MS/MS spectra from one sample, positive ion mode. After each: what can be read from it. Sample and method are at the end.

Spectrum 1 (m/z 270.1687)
81.0702[5] [C6H9+]; 91.0543[5] [C7H7+]; 95.0491[7] [C6H7O+]; 97.0646[6] [C6H9O+]; 133.1011[5] [C10H13+]; 161.0958[5] [C11H13O+]; 165.0910[6] [C10H13O2+]; 189.0918[6] [C12H13O2+ (loss of C2H11NO2)]; 210.1494[7] [C12H20NO2+ (loss of C2H4O2)]; 235.0959[6];
252.1595[29] [C14H22NO3+ (loss of H2O)]; 253.1076[6]; 253.1613[5]; 270.1696[100] [C14H24NO4+ precursor]
Assignment: Ion formula probably C14H24NO4+. Estimated probability 0.67. tR 211 s.

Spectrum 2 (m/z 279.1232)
105.0701[11] [C8H9+]; 119.0855[11] [C9H11+]; 124.0759[10]; 145.1011[25] [C11H13+]; 149.0233[37] [C8H5O3+]; 159.1170[24] [C12H15+]; 173.1320[12] [C13H17+]; 187.1123[25] [C13H15O+ (loss of C2H4O4)]; 229.1224[28]; 233.1173[12] [C14H17O3+ (loss of CH2O2)];
234.1130[30]; 247.1335[23]; 261.1108[17]; 279.1215[100] [C15H19O5+ precursor]
Assignment: Ion formula C15H19O5+; adduct and structure open. Estimated probability 0.91. tR 273 s.

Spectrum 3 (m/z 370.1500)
89.0598[100] [C4H9O2+]; 124.0870[44]; 133.0860[66] [C6H13O3+]; 227.1067[30] [C15H15O2+]; 243.1017[31] [C15H15O3+]; 261.1136[38]; 289.1077[62] [C16H17O5+ (loss of CH7NO3)]; 307.1183[46] [C16H19O6+ (loss of CH5NO2)]; 317.1008[30] [C17H17O6+ (loss of 2 H2O + NH3)]; 325.1326[31];
335.1128[72] [C17H19O7+ (loss of H2O + NH3)]; 335.1494[33]; 353.1219[81] [C17H21O8+ (loss of NH3)]; 370.1497[29] [C17H24NO8+ precursor]
Assignment: Ion formula C17H24NO8+; adduct and structure open. Estimated probability 1.00. tR 214 s.

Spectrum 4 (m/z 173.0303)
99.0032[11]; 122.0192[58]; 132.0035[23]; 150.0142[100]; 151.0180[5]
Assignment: Unassigned. tR 117 s.

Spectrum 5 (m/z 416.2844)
89.0598[100] [C4H9O2+]; 133.0859[85] [C6H13O3+]; 177.1123[30] [C8H17O4+]; 261.1129[9]; 317.1013[20]; 317.1389[22]; 335.1124[27]; 353.1261[22]; 363.1074[29]; 363.1466[11];
371.2283[53] [C16H35O9+ (loss of C2H7N)]; 381.1146[32]; 381.1604[9]; 416.2865[10] [C18H42NO9+ precursor]
Assignment: Ion C18H42NO9+, likely [M+NH4]+ of C18H38O9; structure open. Likely class: Organooxygen compounds. Estimated probability 0.91. tR 218 s.

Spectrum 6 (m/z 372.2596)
86.0964[8]; 89.0598[100] [C4H9O2+]; 133.0858[95] [C6H13O3+]; 134.0890[9]; 177.1125[28] [C8H17O4+]; 239.1486[9] [C10H23O6+]; 273.1116[12]; 291.0859[11]; 291.1223[10]; 309.0971[9];
327.2012[77] [C14H31O8+ (loss of C2H7N)]; 328.2051[15]; 337.0930[10]; 337.1281[16]
Assignment: Ion C16H38NO8+, likely [M+NH4]+ of C16H34O8; structure open. Estimated probability 0.92. tR 198 s.
Possible structures for C16H34O8 [M+NH4]+ (probability): CCOCCOCCOCCOCCOCCOCCOCCO (0.20) | none of these (0.80)

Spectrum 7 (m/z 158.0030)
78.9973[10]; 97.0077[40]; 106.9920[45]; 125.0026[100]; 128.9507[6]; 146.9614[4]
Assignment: No annotation. tR 225 s.

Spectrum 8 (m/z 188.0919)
96.0442[17] [C5H6NO+ (loss of C3H8O3)]; 100.0393[27] [C4H6NO2+ (loss of C4H8O2)]; 100.0756[7] [C5H10NO+ (loss of C3H4O3)]; 102.0915[9] [C5H12NO+ (loss of C3H2O3)]; 114.0548[11] [C5H8NO2+ (loss of C3H6O2)]; 142.0499[25] [C6H8NO3+ (loss of C2H6O)]; 142.0863[100] [C7H12NO2+ (loss of CH2O2)]; 143.0892[11]; 146.0610[12]; 146.0810[54] [C6H12NO3+ (loss of C2H2O)];
165.9818[7]; 166.0291[7]; 170.0813[24] [C8H12NO3+ (loss of H2O)]; 188.0928[11] [C8H14NO4+ precursor]
Assignment: Ion C8H14NO4+, likely [M+H]+ of C8H13NO4; structure open. Estimated probability 0.92. tR 155 s.

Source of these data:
Source given for the study: environmental samples
Instrument: Q Exactive
Study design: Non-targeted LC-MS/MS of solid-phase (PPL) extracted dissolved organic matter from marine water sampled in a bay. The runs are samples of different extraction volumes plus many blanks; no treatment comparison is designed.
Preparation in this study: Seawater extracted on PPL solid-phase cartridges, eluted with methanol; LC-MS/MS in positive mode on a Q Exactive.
Sample: method: positive mode; extract: PPL solid-phase extraction; material: seawater dissolved organic matter
Project: Marine DOM Hawaii K-Bay Survey
Tags: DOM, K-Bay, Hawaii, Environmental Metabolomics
